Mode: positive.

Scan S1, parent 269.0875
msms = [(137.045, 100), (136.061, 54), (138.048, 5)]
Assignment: Best structure, with high confidence: Inosine, O=c1nc[nH]c2c1ncn2C1OC(CO)C(O)C1O (C10H12N4O5, [M+H]+). Likely class: Purine nucleosides. Confidence 0.91. Elutes at 1.1 min.
Peak assignments: 137.045 C5H5N4O+ (*n1cnc2c(=O)nc[nH]c21)
Candidates for C10H12N4O5 [M+H]+, with the chance of each: 0.91 Inosine, O=c1nc[nH]c2c1ncn2C1OC(CO)C(O)C1O; 0.09 other

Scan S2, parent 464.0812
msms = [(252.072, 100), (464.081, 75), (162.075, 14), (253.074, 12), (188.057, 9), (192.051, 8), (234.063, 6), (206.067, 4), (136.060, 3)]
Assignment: Neutral formula C14H18N5O11P ([M+H]+); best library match 2-[[9-[(2S,3S,4R,5R)-3,4-dihydroxy-5-(phosphonooxymethyl)oxolan-2-yl]purin-6-yl]amino]butanedioic acid, SMILES P(=O)(O)(O)OCC1OC(n2cnc3c(NC(CC(=O)O)C(=O)O)ncnc32)C(O)C1O. Stereochemistry is not determined. (Nucleosides, nucleotides, and analogues / Purine nucleotides). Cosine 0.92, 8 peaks. Elutes at 1.5 min.
Peak assignments: 464.081 precursor; 234.063 C7H13N3O4P+; 206.067 C8H8N5O2+; 192.051 C7H6N5O2+; 162.075 C6H12NO4+; 136.060 C4H10NO4+

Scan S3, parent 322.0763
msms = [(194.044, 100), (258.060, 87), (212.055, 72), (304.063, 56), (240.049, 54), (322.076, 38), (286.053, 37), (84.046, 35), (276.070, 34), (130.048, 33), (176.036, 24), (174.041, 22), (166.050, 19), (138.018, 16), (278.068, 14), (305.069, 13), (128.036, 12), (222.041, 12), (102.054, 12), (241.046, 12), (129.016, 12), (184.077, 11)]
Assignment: C11H16NO10+; most likely C11H15NO10 as [M+H]+. No structure assigned. Likely class: Carboxylic acids and derivatives. Confidence 0.95. Elutes at 0.4 min.
Peak assignments: 322.076 precursor; 286.053 C11H12NO8+ loss of 2 H2O; 276.070 C10H14NO8+ loss of CH2O2; 258.060 C10H12NO7+ loss of CH2O2 + H2O; 240.049 C10H10NO6+ loss of CH6O4; 212.055 C9H10NO5+; 194.044 C9H8NO4+; 166.050 C8H8NO3+; 138.018 C6H4NO3+; 102.054 C4H8NO2+
Candidates for C11H15NO10 [M+H]+, with the chance of each: 0.37 O=C(O)CCC(NC(=O)CC(O)(CC(=O)O)C(=O)O)C(=O)O; 0.11 O=C(O)CCC(NC(=O)C(O)(CC(=O)O)CC(=O)O)C(=O)O; 0.06 NC(CCC(=O)O)C(=O)OC(CC(=O)O)(CC(=O)O)C(=O)O; 0.46 other

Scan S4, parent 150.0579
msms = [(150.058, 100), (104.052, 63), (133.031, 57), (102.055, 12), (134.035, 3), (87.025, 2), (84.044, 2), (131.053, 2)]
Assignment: Best structure, with high confidence: Methionine, CSCCC(N)C(=O)O (C5H11NO2S, [M+H]+). Likely class: Carboxylic acids and derivatives. Confidence 0.91. Elutes at 0.3 min.
Peak assignments: 150.058 precursor; 133.031 C5H9O2S+ loss of NH3; 104.052 C4H10NS+ loss of CH2O2; 102.055 C4H8NO2+ loss of CH4S
Candidates for C5H11NO2S [M+H]+, with the chance of each: 0.91 Methionine, CSCCC(N)C(=O)O; 0.09 other

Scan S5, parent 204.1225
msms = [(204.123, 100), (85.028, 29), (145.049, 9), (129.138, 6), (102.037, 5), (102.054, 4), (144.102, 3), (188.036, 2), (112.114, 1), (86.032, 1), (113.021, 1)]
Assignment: The ion is C9H18NO4+. Confidence 1.00. Elutes at 0.4 min.
Peak assignments: 204.123 precursor; 145.049 C6H9O4+ loss of C3H9N; 144.102 C7H14NO2+ loss of C2H4O2; 102.054 C4H8NO2+; 85.028 C4H5O2+
Candidates for C9H18NO4 [M+H]+, with the chance of each: 0.30 Acetylcarnitine, CC(=O)OC(CC(=O)O)C[N+](C)(C)C; 0.70 other

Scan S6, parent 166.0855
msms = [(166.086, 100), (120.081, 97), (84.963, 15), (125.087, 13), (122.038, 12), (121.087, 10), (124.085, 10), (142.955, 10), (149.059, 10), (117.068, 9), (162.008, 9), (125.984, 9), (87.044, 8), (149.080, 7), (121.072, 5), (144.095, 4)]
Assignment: C9H12NO2+; most likely C9H11NO2 as [M+H]+. No structure assigned. Confidence 0.94. Elutes at 1.7 min.
Peak assignments: 166.086 precursor; 149.059 C9H9O2+ loss of NH3; 120.081 C8H10N+ loss of CH2O2; 87.044 C4H7O2+ loss of C5H5N
Candidates for C9H11NO2 [M+H]+, with the chance of each: 0.13 Phenylalanine, NC(Cc1ccccc1)C(=O)O; 0.87 other

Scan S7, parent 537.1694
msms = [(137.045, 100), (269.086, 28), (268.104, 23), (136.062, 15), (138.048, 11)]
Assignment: The ion is C20H25N8O10+. Likely class: Purine nucleosides. Confidence 0.91. Elutes at 1.1 min.
Peak assignments: 268.104 C10H14N5O4+; 136.062 C7H8N2O+•
Candidates for C10H12N4O5 [2M+H]+, with the chance of each: 0.30 Inosine, O=c1nc[nH]c2c1ncn2C1OC(CO)C(O)C1O; 0.70 other

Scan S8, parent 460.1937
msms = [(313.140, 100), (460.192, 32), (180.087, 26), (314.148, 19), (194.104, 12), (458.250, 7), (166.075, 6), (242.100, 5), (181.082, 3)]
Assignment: Best structure, with high confidence: 5-methyltetrahydrofolic acid, CN1c2c(nc(N)[nH]c2=O)NCC1CNc1ccc(C(=O)NC(CCC(=O)O)C(=O)O)cc1 (C20H25N7O6, [M+H]+). Likely class: Pteridines and derivatives. Confidence 0.92. Elutes at 1.7 min.
Peak assignments: 460.192 precursor; 314.148 C17H20N3O3+; 194.104 C10H14N2O2+•; 180.087 C7H10N5O+ (*C1CNc2nc(N)[nH]c(=O)c2N1C)
Candidates for C20H25N7O6 [M+H]+, with the chance of each: 0.92 5-methyltetrahydrofolic acid, CN1c2c(nc(N)[nH]c2=O)NCC1CNc1ccc(C(=O)NC(CCC(=O)O)C(=O)O)cc1; 0.08 other

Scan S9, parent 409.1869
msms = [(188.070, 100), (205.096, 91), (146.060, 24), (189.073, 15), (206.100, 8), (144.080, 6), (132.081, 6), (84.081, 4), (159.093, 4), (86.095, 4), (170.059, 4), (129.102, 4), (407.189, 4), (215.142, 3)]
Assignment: The ion is C22H25N4O4+. Likely class: Indoles and derivatives. Confidence 0.99. Elutes at 1.7 min.
Peak assignments: 205.096 C11H13N2O2+; 188.070 C11H10NO2+; 146.060 C9H8NO+; 144.080 C10H10N+; 132.081 C9H10N+; 84.081 C5H10N+

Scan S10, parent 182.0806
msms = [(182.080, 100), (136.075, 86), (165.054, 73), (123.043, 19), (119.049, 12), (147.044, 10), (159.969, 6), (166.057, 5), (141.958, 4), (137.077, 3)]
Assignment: Putatively Tyrosine (C9H11NO3, [M+H]+): NC(Cc1ccc(O)cc1)C(=O)O. (Organic acids and derivatives > Carboxylic acids and derivatives). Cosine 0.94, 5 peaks. Elutes at 0.6 min.
Peak assignments: 182.080 precursor; 165.054 C9H9O3+ loss of NH3; 147.044 C9H7O2+ loss of H2O + NH3; 136.075 C8H10NO+ loss of CH2O2; 123.043 C7H7O2+ loss of C2H5NO; 119.049 C8H7O+ loss of CH5NO2

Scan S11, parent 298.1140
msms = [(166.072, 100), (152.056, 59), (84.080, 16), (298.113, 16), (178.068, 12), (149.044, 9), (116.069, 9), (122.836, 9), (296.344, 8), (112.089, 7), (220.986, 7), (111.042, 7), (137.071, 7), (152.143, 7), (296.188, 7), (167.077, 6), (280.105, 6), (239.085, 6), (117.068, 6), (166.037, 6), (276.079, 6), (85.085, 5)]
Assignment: The ion is C11H16N5O5+. Likely class: Purine nucleosides. Confidence 0.98. Elutes at 1.6 min.
Peak assignments: 298.113 precursor; 166.072 C6H8N5O+; 152.056 C5H6N5O+; 149.044 C5H9O5+; 137.071 C7H9N2O+; 84.080 C5H10N+

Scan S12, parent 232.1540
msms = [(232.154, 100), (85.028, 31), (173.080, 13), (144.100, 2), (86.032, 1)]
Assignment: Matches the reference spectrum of CAR 4:0: C11H21NO4, ion [M+H]+. (acylcarnitine). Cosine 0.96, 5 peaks. Elutes at 1.7 min.
Peak assignments: 232.154 precursor; 173.080 C8H13O4+ loss of C3H9N; 85.028 C4H5O2+

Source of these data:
Sample origin: Mus musculus
Instrument: Bruker impact HD (Q-TOF)
Study design: Untargeted metabolomics of maternal and fetal samples from mice at embryonic day 15.5 in a maternal immune stimulation (MIA) pregnancy model.
Time: embryonic day 15.5
Project: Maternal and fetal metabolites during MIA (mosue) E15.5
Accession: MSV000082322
